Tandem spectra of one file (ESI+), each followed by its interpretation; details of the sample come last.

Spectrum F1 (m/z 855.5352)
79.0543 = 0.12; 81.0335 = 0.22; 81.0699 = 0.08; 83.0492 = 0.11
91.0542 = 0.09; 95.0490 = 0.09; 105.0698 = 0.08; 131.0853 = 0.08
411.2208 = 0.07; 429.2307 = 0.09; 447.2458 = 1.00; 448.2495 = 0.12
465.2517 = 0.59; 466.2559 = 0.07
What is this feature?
The ion is C48H80KO10+. This ion alone may not settle the call. RT = 295 s.
Fragment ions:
  447.2458 C31H36K+
  411.2208 C18H35O10+
  131.0853 C10H11+
  105.0698 C8H9+
  95.0490 C6H7O+
  91.0542 C7H7+
  83.0492 C5H7O+
  81.0699 C6H9+
  81.0335 C5H5O+
  79.0543 C6H7+

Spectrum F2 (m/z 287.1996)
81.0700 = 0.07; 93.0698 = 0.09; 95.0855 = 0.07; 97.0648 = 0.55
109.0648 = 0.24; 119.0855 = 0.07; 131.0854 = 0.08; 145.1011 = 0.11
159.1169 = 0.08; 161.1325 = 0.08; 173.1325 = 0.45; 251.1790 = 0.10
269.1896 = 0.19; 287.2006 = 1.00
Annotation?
Ion C19H27O2+, likely [M+H]+ of C19H26O2; structure open. Class: Steroids and steroid derivatives. RT = 298 s.
Fragment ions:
  287.2006 C19H27O2+ precursor
  269.1896 C19H25O+ (H2O lost)
  251.1790 C19H23+ (2 H2O lost)
  173.1325 C13H17+
  161.1325 C12H17+
  159.1169 C12H15+
  145.1011 C11H13+
  131.0854 C10H11+
  119.0855 C9H11+
  109.0648 C7H9O+
  97.0648 C6H9O+
  95.0855 C7H11+
  93.0698 C7H9+
  81.0700 C6H9+
Ranked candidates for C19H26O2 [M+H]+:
  CC12CCC3C(CCC4=CC(=O)CCC43C)C1=CCC2O 45%
  CC1CC2=CC(=O)CCC2C2CCC3(C)C(=O)CCC3C12 5%
  CC1CC2C(CCC3(C)C(=O)CCC23)C2CCC(=O)C=C12 4%
  none of these 46%

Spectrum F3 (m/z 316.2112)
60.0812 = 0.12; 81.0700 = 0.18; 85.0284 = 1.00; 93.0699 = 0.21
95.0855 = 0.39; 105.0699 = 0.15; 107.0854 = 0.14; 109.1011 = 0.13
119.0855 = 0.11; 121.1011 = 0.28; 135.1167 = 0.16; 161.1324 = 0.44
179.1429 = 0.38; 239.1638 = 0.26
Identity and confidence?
Level 3: CAR 9:1;O | C16H29NO5 | [M+H]+. The places of the oxygens and of any double bond are not determined. RT = 304 s.
Fragment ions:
  239.1638 C14H23O3+ (C2H7NO2 lost)
  179.1429 C12H19O+
  161.1324 C12H17+
  135.1167 C10H15+
  119.0855 C9H11+
  109.1011 C8H13+
  107.0854 C8H11+
  105.0699 C8H9+
  95.0855 C7H11+
  93.0699 C7H9+
  85.0284 C4H5O2+
  81.0700 C6H9+
  60.0812 C3H10N+

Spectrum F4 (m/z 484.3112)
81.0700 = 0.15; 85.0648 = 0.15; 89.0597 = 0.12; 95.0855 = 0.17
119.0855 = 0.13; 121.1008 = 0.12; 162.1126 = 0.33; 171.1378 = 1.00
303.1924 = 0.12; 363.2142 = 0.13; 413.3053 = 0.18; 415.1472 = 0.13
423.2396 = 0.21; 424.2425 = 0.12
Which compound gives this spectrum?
The ion is C22H46NO10+. This ion alone may not settle the call. RT = 314 s.
Fragment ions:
  171.1378 C10H19O2+
  162.1126 C7H16NO3+
  119.0855 C9H11+
  95.0855 C7H11+
  89.0597 C4H9O2+
  85.0648 C5H9O+
  81.0700 C6H9+

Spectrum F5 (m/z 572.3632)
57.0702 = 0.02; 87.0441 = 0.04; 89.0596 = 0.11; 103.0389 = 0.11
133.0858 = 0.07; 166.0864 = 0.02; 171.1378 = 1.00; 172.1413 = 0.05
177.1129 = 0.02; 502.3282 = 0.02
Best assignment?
Ion C26H54NO12+, likely [M+NH4]+ of C26H50O12; structure open. Class: Carboxylic acids and derivatives. RT = 316 s.
Fragment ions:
  171.1378 C10H19O2+
  103.0389 C4H7O3+
  89.0596 C4H9O2+
Ranked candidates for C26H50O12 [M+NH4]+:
  CCCCCCCC(=O)OCCOCCOCCOCCOCCOCCOCCOCCOCC(=O)O 46%
  CCCCC(CC)C(=O)OCCOCCOCCOCCOCCOCCOCCOCCOCC(=O)O 10%
  none of these 44%

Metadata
Sample origin: Homo sapiens
Mass spectrometer: Q Exactive
Study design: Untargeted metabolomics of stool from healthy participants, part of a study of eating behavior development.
Run details: extract: ethanol-water (9:1); method: C18 RP-UHPLC, Q Exactive, positive mode; material: stool; clinical group: healthy
Study: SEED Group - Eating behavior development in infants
